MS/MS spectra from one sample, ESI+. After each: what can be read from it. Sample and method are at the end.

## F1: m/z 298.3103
(60.045 208) [C2H6NO+]
(69.070 70) [C5H9+]
(81.070 82) [C6H9+]
(83.086 59) [C6H11+]
(95.086 105) [C7H11+]
(97.101 50) [C7H13+]
(109.101 53) [C8H13+ loss of C11H27NO]
(268.300 135) [C18H38N+ loss of CH2O]
(280.301 52) [C19H38N+ loss of H2O]
(298.311 999) [precursor]
ID: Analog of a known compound (CCCCCCCCCCCCCC(=O)CN); mass difference +56.0626, +C4H8. Ion C19H40NO+, neutral C19H39NO. Most simply C4H8 more (longer chain), position undetermined. The link is tentative. RT 5.2 min.

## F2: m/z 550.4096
(67.055 45) [C5H7+]
(81.070 60) [C6H9+]
(95.085 63) [C7H11+]
(121.101 89) [C9H13+]
(138.128 68) [C9H16N+]
(154.123 235) [C9H16NO+]
(166.123 302) [C10H16NO+]
(192.138 64) [C12H18NO+]
(390.337 999) [C25H44NO2+ loss of C7H12O4]
(550.410 243) [precursor]
ID: Composition C32H56NO6+; not identified further. Confidence 0.94. RT 5.3 min.

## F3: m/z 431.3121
(95.086 90) [C7H11+]
(106.050 461) [C3H8NO3+]
(116.035 120) [C4H6NO3+]
(145.061 999) [C5H9N2O3+]
(151.076 98) [C9H11O2+]
(280.263 149) [C18H34NO+ loss of C4H9NO5]
(298.273 195) [C18H36NO2+ loss of C4H7NO4]
(326.269 221) [C19H36NO3+ loss of C3H7NO3]
(395.290 110) [C22H39N2O4+ loss of 2 H2O]
(413.303 246) [C22H41N2O5+ loss of H2O]
ID: Likely formula C22H42N2O6 ([M+H]+, ion C22H43N2O6+). Likely class: Carboxylic acids and derivatives. Confidence 0.97. RT 5.3 min.
Structure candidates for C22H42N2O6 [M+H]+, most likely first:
N-3-hydroxy-13-methyl-hexadecanoyl glycyl-serine, CC(C)CCCCCCCCCCCC(O)CC(=O)NCC(=O)NC(CO)C(=O)O, p=0.30
CCCCCCCCCCCCCCC(O)CC(=O)NCC(=O)NC(CO)C(=O)O (in silico), p=0.03
CCCC(C)CCCCCCCCCC(O)CC(=O)NCC(=O)NC(CO)C(=O)O, p=0.03
none of these, p=0.64

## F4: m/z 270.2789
(56.050 24) [C3H6N+]
(67.055 71) [C5H7+]
(69.070 64) [C5H9+]
(71.049 49) [C4H7O+ loss of C13H29N]
(81.070 84) [C6H9+ loss of C11H27NO]
(83.086 56) [C6H11+ loss of C11H25NO]
(95.085 121) [C7H11+ loss of C10H25NO]
(97.101 36) [C7H13+ loss of C10H23NO]
(109.101 63) [C8H13+ loss of C9H23NO]
(270.279 999) [precursor]
ID: Likely formula C17H35NO ([M+H]+, ion C17H36NO+). Confidence 0.72. RT 5.3 min.
Structure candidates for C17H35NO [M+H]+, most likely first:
1-deoxymethyl-3-dehydrosphinganine, CCCCCCCCCCCCCCCC(=O)CN, p=0.30
2-aminoheptadec-3-en-1-ol, CCCCCCCCCCCCCC=CC(N)CO, p=0.04
none of these, p=0.66

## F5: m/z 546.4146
(154.123 999) [C9H16NO+]
(172.133 70) [C9H18NO2+]
(199.150 21)
(215.179 30)
(297.223 27)
(321.257 63)
(339.268 142) [C24H35O+]
(510.394 249) [C33H52NO3+ loss of 2 H2O]
(528.405 106) [C33H54NO4+ loss of H2O]
(546.417 55) [precursor]
ID: Likely formula C33H55NO5 ([M+H]+, ion C33H56NO5+). Confidence 0.98. RT 5.3 min.
Structure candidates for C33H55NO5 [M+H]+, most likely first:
Deoxycholic acid-gabapentin, CC(CCC(=O)NCC1(CC(=O)O)CCCCC1)C1CCC2C3CCC4CC(O)CCC4(C)C3CC(O)C12C (in silico), p=0.20
CC(CCC(=O)NCC1(CC(=O)O)CCCCC1)C1CCC2C3C(O)CC4CC(O)CCC4(C)C3CCC12C, p=0.10
none of these, p=0.70

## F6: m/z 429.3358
(69.070 63) [C5H9+]
(95.085 107) [C7H11+]
(107.887 61)
(109.101 104) [C8H13+]
(151.075 580) [C9H11O2+]
(165.091 112) [C10H13O2+]
(177.091 999) [C11H13O2+]
(191.107 969) [C12H15O2+]
(205.122 740) [C13H17O2+]
(219.137 76) [C14H19O2+]
ID: Composition C28H45O3+; not identified further. Confidence 0.99. RT 5.3 min.

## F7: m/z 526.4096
(138.128 48) [C9H16N+]
(152.057 27)
(154.123 79) [C9H16NO+]
(166.123 366) [C10H16NO+]
(212.237 40) [C14H30N+]
(308.058 27)
(348.326 320) [C23H42NO+ loss of C7H14O5]
(366.291 52)
(366.337 999) [C23H44NO2+ loss of C7H12O4]
(526.411 236) [precursor]
ID: Tentative composition C30H56NO6+. Confidence 0.51. RT 5.4 min.

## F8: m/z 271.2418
(81.070 103) [C6H9+ loss of C14H22]
(95.086 141) [C7H11+ loss of C13H20]
(107.085 100) [C8H11+ loss of C12H20]
(109.101 144) [C8H13+ loss of C12H18]
(149.133 111) [C11H17+ loss of C9H14]
(161.133 146) [C12H17+ loss of C8H14]
(163.148 107) [C12H19+ loss of C8H12]
(175.148 116) [C13H19+ loss of C7H12]
(215.179 129) [C16H23+ loss of C4H8]
(271.242 999) [precursor]
ID: Composition C20H31+; not identified further. Confidence 1.00. RT 5.4 min.

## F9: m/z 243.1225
(59.050 658) [C3H7O+ loss of C9H12O4]
(81.034 524) [C5H5O+ loss of C7H14O4]
(83.049 251) [C5H7O+ loss of C7H12O4]
(87.044 426) [C4H7O2+ loss of C8H12O3]
(99.044 462) [C5H7O2+ loss of C7H12O3]
(109.029 713) [C6H5O2+ loss of C6H14O3]
(127.039 545) [C6H7O3+ loss of C6H12O2]
(139.075 999) [C8H11O2+ loss of C4H8O3]
(167.070 399) [C9H11O3+ loss of C3H8O2]
(243.122 374) [precursor]
ID: Composition C12H19O5+; not identified further. Confidence 1.00. RT 5.4 min.
Structure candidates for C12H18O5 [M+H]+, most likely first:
CC1(C)OC2CC3OC(C)(C)OC3C(=O)C2O1, p=0.10
none of these, p=0.90

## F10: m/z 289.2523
(81.070 255) [C6H9+]
(95.085 342) [C7H11+ loss of C13H22O]
(107.086 158) [C8H11+ loss of C12H22O]
(109.101 257) [C8H13+ loss of C12H20O]
(121.101 188) [C9H13+ loss of C11H20O]
(123.117 187) [C9H15+ loss of C11H18O]
(135.117 191) [C10H15+ loss of C10H18O]
(149.132 254) [C11H17+ loss of C9H16O]
(271.242 259) [C20H31+ loss of H2O]
(289.252 999) [precursor]
ID: Composition C20H33O+; not identified further. Confidence 1.00. RT 5.4 min.

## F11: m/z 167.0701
(53.039 64) [C4H5+ loss of C5H6O3]
(81.034 999) [C5H5O+ loss of C4H6O2]
(84.960 594)
(102.970 121)
(109.028 316) [C6H5O2+ loss of C3H6O]
(115.964 50)
(120.981 55)
(125.964 75)
(139.075 67) [C8H11O2+ loss of CO]
(167.070 201) [precursor]
ID: Composition C9H11O3+; not identified further. Confidence 0.99. RT 5.4 min.

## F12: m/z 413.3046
(95.086 97) [C7H11+]
(109.101 162) [C8H13+]
(121.101 159) [C9H13+]
(157.101 154) [C12H13+]
(159.117 193) [C12H15+]
(253.195 564) [C19H25+ loss of C8H16O3]
(271.206 999) [C19H27O+ loss of C8H14O2]
(355.262 111) [C24H35O2+ loss of C3H6O]
(395.293 102) [C27H39O2+ loss of H2O]
(413.306 248) [precursor]
ID: Composition C27H41O3+; not identified further. Likely class: Steroids and steroid derivatives. Confidence 1.00. RT 5.5 min.

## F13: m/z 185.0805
(59.050 561) [C3H7O+ loss of C6H6O3]
(81.034 452) [C5H5O+ loss of C4H8O3]
(83.086 430) [C6H11+ loss of C3H2O4]
(85.028 439) [C4H5O2+ loss of C5H8O2]
(99.044 999) [C5H7O2+ loss of C4H6O2]
(109.028 866) [C6H5O2+ loss of C3H8O2]
(120.965 934)
(127.039 819) [C6H7O3+ loss of C3H6O]
(149.132 595)
(185.081 503) [precursor]
ID: Composition C9H13O4+; not identified further. Confidence 0.99. RT 5.5 min.
Structure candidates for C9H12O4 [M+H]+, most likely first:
CC1COC(c2ccc(CO)o2)O1 (in silico), p=0.10
[5-(1,3-dioxan-2-yl)furan-2-yl]methanol, OCc1ccc(C2OCCCO2)o1, p=0.08
none of these, p=0.82

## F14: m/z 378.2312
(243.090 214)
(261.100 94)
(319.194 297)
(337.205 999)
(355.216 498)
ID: Unknown. RT 5.5 min.

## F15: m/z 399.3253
(81.070 310) [C6H9+]
(95.085 425) [C7H11+]
(107.086 207) [C8H11+]
(109.101 250) [C8H13+]
(135.117 260) [C10H15+]
(147.117 252) [C11H15+]
(161.132 248) [C12H17+]
(175.148 183) [C13H19+]
(215.179 185) [C16H23+ loss of C11H20O2]
(399.325 999) [precursor]
ID: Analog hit: ChenoDeoxyCholic acid | CC(CCC(=O)O)C1CCC2C3C(O)CC4CC(O)CCC4(C)C3CCC12C | [M+H-2H2O]+ | delta +42.0470 | +C3H6. That gives C27H43O2+. Treat the relationship as a lead only. RT 5.6 min.

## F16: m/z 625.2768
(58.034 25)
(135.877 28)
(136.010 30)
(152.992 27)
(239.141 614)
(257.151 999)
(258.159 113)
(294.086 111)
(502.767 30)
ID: No annotation. RT 5.6 min.

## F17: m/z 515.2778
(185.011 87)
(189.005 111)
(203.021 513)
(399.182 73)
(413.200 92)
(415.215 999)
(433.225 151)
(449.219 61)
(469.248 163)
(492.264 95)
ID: Unassigned. RT 5.6 min.

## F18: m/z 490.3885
(154.123 42) [C9H16NO+]
(196.133 772) [C11H18NO2+]
(214.144 999) [C11H20NO3+]
(490.390 114) [precursor]
ID: Composition C30H52NO4+; not identified further. Confidence 0.93. RT 5.6 min.

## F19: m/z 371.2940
(81.070 633) [C6H9+]
(95.086 314) [C7H11+]
(109.101 228) [C8H13+]
(121.101 251) [C9H13+]
(135.117 287) [C10H15+]
(147.117 255) [C11H15+]
(149.132 228) [C11H17+]
(161.132 234) [C12H17+]
(235.169 244) [C15H23O2+ loss of C10H16]
(371.296 999) [precursor]
ID: Composition C25H39O2+; not identified further. Likely class: Steroids and steroid derivatives. Confidence 1.00. RT 5.7 min.

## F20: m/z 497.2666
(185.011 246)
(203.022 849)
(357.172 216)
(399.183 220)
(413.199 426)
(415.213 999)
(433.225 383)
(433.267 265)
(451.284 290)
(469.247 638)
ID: No confident match or formula. RT 5.7 min.

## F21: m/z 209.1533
(81.070 309) [C6H9+ loss of C7H12O2]
(93.070 265) [C7H9+ loss of C6H12O2]
(95.086 999) [C7H11+ loss of C6H10O2]
(107.085 387) [C8H11+ loss of C5H10O2]
(109.101 216) [C8H13+ loss of C5H8O2]
(117.959 300)
(149.133 966) [C11H17+ loss of C2H4O2]
(173.132 234) [C13H17+ loss of 2 H2O]
(191.143 485) [C13H19O+ loss of H2O]
(209.154 406) [precursor]
ID: Composition C13H21O2+; not identified further. Confidence 1.00. RT 5.7 min.

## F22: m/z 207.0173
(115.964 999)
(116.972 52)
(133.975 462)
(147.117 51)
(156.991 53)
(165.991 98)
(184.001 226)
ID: No annotation. RT 5.7 min.

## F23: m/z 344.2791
(69.070 70) [C5H9+]
(76.040 999) [C2H6NO2+]
(81.070 58) [C6H9+]
(83.086 72) [C6H11+]
(95.086 103) [C7H11+]
(97.101 88) [C7H13+]
(121.101 78) [C9H13+]
(135.117 78) [C10H15+]
(233.227 59) [C17H29+ loss of C2H9NO4]
(326.269 136) [C19H36NO3+ loss of H2O]
ID: Composition C19H38NO4+; not identified further. Confidence 1.00. RT 5.7 min.

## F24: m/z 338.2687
(60.045 203) [C2H6NO+]
(67.054 107) [C5H7+]
(81.070 188) [C6H9+]
(95.086 320) [C7H11+]
(109.101 213) [C8H13+]
(123.117 54) [C9H15+]
(278.248 55) [C18H32NO+ loss of C2H4O2]
(279.234 48)
(296.258 157) [C18H34NO2+ loss of C2H2O]
(338.269 999) [precursor]
ID: Composition C20H36NO3+; not identified further. Confidence 0.99. RT 5.7 min.

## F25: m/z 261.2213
(81.070 149) [C6H9+ loss of C12H20O]
(95.086 176) [C7H11+ loss of C11H18O]
(107.085 135) [C8H11+ loss of C10H18O]
(109.101 113) [C8H13+ loss of C10H16O]
(121.101 207) [C9H13+ loss of C9H16O]
(133.101 115) [C10H13+ loss of C8H16O]
(135.117 152) [C10H15+ loss of C8H14O]
(173.132 134) [C13H17+ loss of C5H12O]
(243.211 486) [C18H27+ loss of H2O]
(261.222 999) [precursor]
ID: Composition C18H29O+; not identified further. Confidence 1.00. RT 5.7 min.

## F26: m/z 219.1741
(67.055 40)
(81.070 63) [C6H9+ loss of C9H14O]
(83.049 239) [C5H7O+ loss of C10H16]
(93.070 97) [C7H9+ loss of C8H14O]
(95.086 49) [C7H11+ loss of C8H12O]
(107.086 60) [C8H11+ loss of C7H12O]
(121.101 999) [C9H13+ loss of C6H10O]
(135.117 93) [C10H15+ loss of C5H8O]
(149.132 48) [C11H17+ loss of C4H6O]
(219.175 119) [precursor]
ID: Composition C15H23O+; not identified further. Likely class: Prenol lipids. Confidence 1.00. RT 5.8 min.
Structure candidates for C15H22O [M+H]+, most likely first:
Curlone, C=C1C=CC(C(C)CC(=O)C=C(C)C)CC1, p=0.43
none of these, p=0.57

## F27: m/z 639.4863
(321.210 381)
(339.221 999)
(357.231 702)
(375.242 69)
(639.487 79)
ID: Unassigned. RT 5.8 min.

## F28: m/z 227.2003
(57.070 649) [C4H9+ loss of C10H18O2]
(69.070 999) [C5H9+ loss of C9H18O2]
(71.086 488) [C5H11+ loss of C9H16O2]
(81.070 520) [C6H9+ loss of C8H18O2]
(83.086 656) [C6H11+ loss of C8H16O2]
(95.086 567) [C7H11+ loss of C7H16O2]
(97.101 566) [C7H13+ loss of C7H14O2]
(109.101 493) [C8H13+ loss of C6H14O2]
(135.117 707)
(191.179 930) [C14H23+ loss of 2 H2O]
ID: Composition C14H27O2+; not identified further. Confidence 1.00. RT 5.8 min.

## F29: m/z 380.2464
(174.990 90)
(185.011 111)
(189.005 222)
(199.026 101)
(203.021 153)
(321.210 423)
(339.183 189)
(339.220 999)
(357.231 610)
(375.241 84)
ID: No annotation. RT 5.8 min.

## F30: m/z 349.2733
(69.070 49) [C5H9+]
(81.070 43) [C6H9+]
(93.070 34) [C7H9+]
(95.085 60) [C7H11+]
(107.086 35) [C8H11+]
(123.080 176) [C8H11O+]
(179.143 406) [C12H19O+ loss of C10H18O2]
(293.212 147) [C18H29O3+ loss of C4H8]
(331.264 42) [C22H35O2+ loss of H2O]
(349.273 999) [precursor]
ID: Composition C22H37O3+; not identified further. Confidence 0.99. RT 5.9 min.

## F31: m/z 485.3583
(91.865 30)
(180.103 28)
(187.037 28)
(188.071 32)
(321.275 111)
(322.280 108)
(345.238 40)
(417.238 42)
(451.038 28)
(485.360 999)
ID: Unassigned. RT 5.9 min.

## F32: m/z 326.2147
(79.054 111) [C6H7+]
(93.070 98) [C7H9+]
(102.037 124) [C4H8NS+]
(113.042 150) [C6H9S+]
(121.101 113) [C9H13+]
(233.900 117)
(261.895 161)
(278.212 92) [C17H28NO2+ loss of CH4S]
(298.220 999) [C17H32NOS+ loss of CO]
(326.215 579) [precursor]
ID: Composition C18H32NO2S+; not identified further. Confidence 0.97. RT 5.9 min.

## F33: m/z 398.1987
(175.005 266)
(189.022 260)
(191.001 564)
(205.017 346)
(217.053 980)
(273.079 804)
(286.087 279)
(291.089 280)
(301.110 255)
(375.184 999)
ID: Unassigned. RT 5.9 min.

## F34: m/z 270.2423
(55.055 38)
(67.055 56) [C5H7+]
(69.070 72) [C5H9+]
(71.050 36)
(81.070 85) [C6H9+ loss of C10H23NO2]
(83.086 52) [C6H11+ loss of C10H21NO2]
(95.085 135) [C7H11+ loss of C9H21NO2]
(109.101 66) [C8H13+ loss of C8H19NO2]
(224.237 36)
(242.248 999) [C15H32NO+ loss of CO]
ID: Likely formula C16H31NO2 ([M+H]+, ion C16H32NO2+). Confidence 0.85. RT 6.0 min.

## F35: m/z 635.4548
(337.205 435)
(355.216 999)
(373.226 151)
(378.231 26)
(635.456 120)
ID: Not annotated. RT 6.0 min.

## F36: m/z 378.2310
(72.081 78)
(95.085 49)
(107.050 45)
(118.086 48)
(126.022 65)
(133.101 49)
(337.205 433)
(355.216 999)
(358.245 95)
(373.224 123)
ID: Not annotated. RT 6.0 min.

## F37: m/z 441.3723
(95.086 192) [C7H11+]
(107.085 93) [C8H11+]
(109.101 150) [C8H13+]
(111.080 67) [C7H11O+]
(119.086 55) [C9H11+]
(121.101 69) [C9H13+]
(135.117 86) [C10H15+]
(147.117 60) [C11H15+]
(165.091 999) [C10H13O2+]
(205.123 58) [C13H17O2+]
ID: Composition C30H49O2+; not identified further. Likely class: Prenol lipids. Confidence 1.00. RT 6.0 min.

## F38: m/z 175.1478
(81.070 184) [C6H9+ loss of C7H10]
(91.054 67) [C7H7+ loss of C6H12]
(93.070 142) [C7H9+ loss of C6H10]
(95.085 134) [C7H11+ loss of C6H8]
(105.070 147) [C8H9+ loss of C5H10]
(119.086 234) [C9H11+ loss of C4H8]
(133.101 220) [C10H13+ loss of C3H6]
(147.117 198) [C11H15+ loss of C2H4]
(151.941 79)
(175.148 999) [precursor]
ID: Composition C13H19+; not identified further. Confidence 1.00. RT 6.0 min.

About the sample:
Organism: Homo sapiens
MS platform: Q Exactive
Treatment: Rox diet
Clinical group: rheumatoid arthritis
Time: day 0 of diet
Material: feces
Dataset: Pilot Data - Human Rheumatoid arthritis
Keywords: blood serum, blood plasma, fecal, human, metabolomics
